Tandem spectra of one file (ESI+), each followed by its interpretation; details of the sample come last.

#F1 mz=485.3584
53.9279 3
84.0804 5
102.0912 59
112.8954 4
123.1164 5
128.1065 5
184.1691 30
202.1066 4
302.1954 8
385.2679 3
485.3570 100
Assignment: Likely formula C26H48N2O6 ([M+H]+, ion C26H49N2O6+). Class: Piperidines. (p = 0.97). RT 0.6 min.
Ranked candidates for C26H48N2O6 [M+H]+: CC1(C)CC(OC(=O)CCC(=O)OC2CC(C)(C)N(CCO)C(C)(C)C2)CC(C)(C)N1CCO (49%); CCON1C(C)(C)CC(OC(=O)CCC(=O)OC2CC(C)(C)N(OCC)C(C)(C)C2)CC1(C)C (5%); none of these (46%)
Peak assignments: m/z 84.0804 C5H10N+; m/z 102.0912 C5H12NO+; m/z 123.1164 C9H15+; m/z 128.1065 C7H14NO+; m/z 184.1691 C11H22NO+; m/z 202.1066 C9H16NO4+; m/z 302.1954 C15H28NO5+; m/z 485.3570 C26H49N2O6+ precursor

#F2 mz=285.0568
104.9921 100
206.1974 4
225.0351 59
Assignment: Unknown. RT 0.7 min.

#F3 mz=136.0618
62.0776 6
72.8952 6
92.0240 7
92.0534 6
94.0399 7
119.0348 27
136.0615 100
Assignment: Composition C5H6N5+; not identified further. (p = 1.00). RT 0.8 min.
Peak assignments: m/z 92.0240 C4H2N3+ (CH4N2 lost); m/z 94.0399 C4H4N3+ (CH2N2 lost); m/z 119.0348 C5H3N4+ (NH3 lost); m/z 136.0615 C5H6N5+ precursor

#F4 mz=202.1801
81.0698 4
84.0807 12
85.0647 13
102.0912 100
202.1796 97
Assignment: [M+H]+, C11H23NO2, C1(C)(C)CC(O)CC(C)(C)N1CCO, 4-Hydroxy-1-(2-hydroxyethyl)-2,2,6,6-tetramethylpiperidine [level 2]. RT 1.4 min.
Peak assignments: m/z 81.0698 C6H9+; m/z 84.0807 C5H10N+ tetrahydropyridinium (piperidine type); m/z 85.0647 C5H9O+; m/z 102.0912 C5H12NO+; m/z 202.1796 C11H24NO2+ precursor

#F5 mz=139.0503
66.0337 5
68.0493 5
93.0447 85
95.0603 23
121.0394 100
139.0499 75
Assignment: Level 2: Urocanic acid | C6H6N2O2 | [M+H]+ | O=C(O)C=Cc1c[nH]cn1. (Organoheterocyclic compounds / Azoles). RT 1.5 min.
Peak assignments: m/z 66.0337 C4H4N+ (C2H3NO2 lost); m/z 68.0493 C4H6N+ (C2HNO2 lost); m/z 93.0447 C5H5N2+ (CH2O2 lost); m/z 95.0603 C5H7N2+ (CO2 lost); m/z 121.0394 C6H5N2O+ (H2O lost); m/z 139.0499 C6H7N2O2+ precursor

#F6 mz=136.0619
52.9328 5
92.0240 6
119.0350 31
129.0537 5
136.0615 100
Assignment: Composition C5H6N5+; not identified further. Class: Imidazopyrimidines. (p = 1.00). RT 1.7 min.
Peak assignments: m/z 92.0240 C4H2N3+ (CH4N2 lost); m/z 119.0350 C5H3N4+ (NH3 lost); m/z 136.0615 C5H6N5+ precursor

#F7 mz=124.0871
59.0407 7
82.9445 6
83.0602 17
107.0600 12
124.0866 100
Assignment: Composition C6H10N3+; not identified further. (p = 1.00). RT 1.7 min.
Peak assignments: m/z 83.0602 C4H7N2+ (C2H3N lost); m/z 107.0600 C6H7N2+ (NH3 lost); m/z 124.0866 C6H10N3+ precursor

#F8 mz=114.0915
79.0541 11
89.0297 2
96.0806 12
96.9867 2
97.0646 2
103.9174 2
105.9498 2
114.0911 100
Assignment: Composition C6H12NO+; not identified further. (p = 1.00). RT 1.8 min.
Peak assignments: m/z 79.0541 C6H7+ (H2O + NH3 lost); m/z 96.0806 C6H10N+ (H2O lost); m/z 97.0646 C6H9O+ (NH3 lost); m/z 114.0911 C6H12NO+ precursor

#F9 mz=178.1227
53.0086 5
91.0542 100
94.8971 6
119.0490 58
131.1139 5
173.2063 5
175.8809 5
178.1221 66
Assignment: Composition C11H16NO+; not identified further. (p = 1.00). RT 1.9 min.
Peak assignments: m/z 91.0542 C7H7+ (C4H9NO lost); m/z 119.0490 C8H7O+ (C3H9N lost); m/z 178.1221 C11H16NO+ precursor

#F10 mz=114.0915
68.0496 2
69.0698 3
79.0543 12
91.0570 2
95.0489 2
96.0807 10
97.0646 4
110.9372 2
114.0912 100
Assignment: Composition C6H12NO+; not identified further. (p = 1.00). RT 3.6 min.
Peak assignments: m/z 68.0496 C4H6N+ (C2H6O lost); m/z 69.0698 C5H9+ (CH3NO lost); m/z 79.0543 C6H7+ (H2O + NH3 lost); m/z 96.0807 C6H10N+ (H2O lost); m/z 97.0646 C6H9O+ (NH3 lost); m/z 114.0912 C6H12NO+ precursor

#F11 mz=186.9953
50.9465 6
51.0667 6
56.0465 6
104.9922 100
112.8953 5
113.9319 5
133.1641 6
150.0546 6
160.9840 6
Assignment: Not annotated. RT 4.7 min.

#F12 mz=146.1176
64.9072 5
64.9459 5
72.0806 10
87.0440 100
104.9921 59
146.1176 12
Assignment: Composition C7H16NO2+; not identified further. (p = 1.00). RT 5.6 min.
Peak assignments: m/z 72.0806 C4H10N+ (C3H6O2 lost); m/z 87.0440 C4H7O2+ (C3H9N lost); m/z 146.1176 C7H16NO2+ precursor

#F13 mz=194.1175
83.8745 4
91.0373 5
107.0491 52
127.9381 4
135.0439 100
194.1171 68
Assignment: Composition C11H16NO2+; not identified further. (p = 0.99). RT 6.2 min.
Peak assignments: m/z 107.0491 C7H7O+ (C4H9NO lost); m/z 135.0439 C8H7O2+ (C3H9N lost); m/z 194.1171 C11H16NO2+ precursor

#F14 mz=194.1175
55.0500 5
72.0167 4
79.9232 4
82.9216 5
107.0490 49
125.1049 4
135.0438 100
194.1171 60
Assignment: Composition C11H16NO2+; not identified further. (p = 0.99). RT 6.7 min.
Peak assignments: m/z 107.0490 C7H7O+ (C4H9NO lost); m/z 135.0438 C8H7O2+ (C3H9N lost); m/z 194.1171 C11H16NO2+ precursor

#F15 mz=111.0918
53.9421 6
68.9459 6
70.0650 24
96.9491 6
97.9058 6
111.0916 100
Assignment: Composition C6H11N2+; not identified further. (p = 0.99). RT 8.6 min.
Peak assignments: m/z 70.0650 C4H8N+ (C2H3N lost); m/z 111.0916 C6H11N2+ precursor

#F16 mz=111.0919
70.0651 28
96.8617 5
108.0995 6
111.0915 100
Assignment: Composition C6H11N2+; not identified further. (p = 0.98). RT 9.4 min.
Peak assignments: m/z 70.0651 C4H8N+ (C2H3N lost); m/z 111.0915 C6H11N2+ precursor

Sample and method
MS platform: Thermo Fusion
Sample metadata: material: metabolite standards; method: positive ion mode; run type: standard
Project: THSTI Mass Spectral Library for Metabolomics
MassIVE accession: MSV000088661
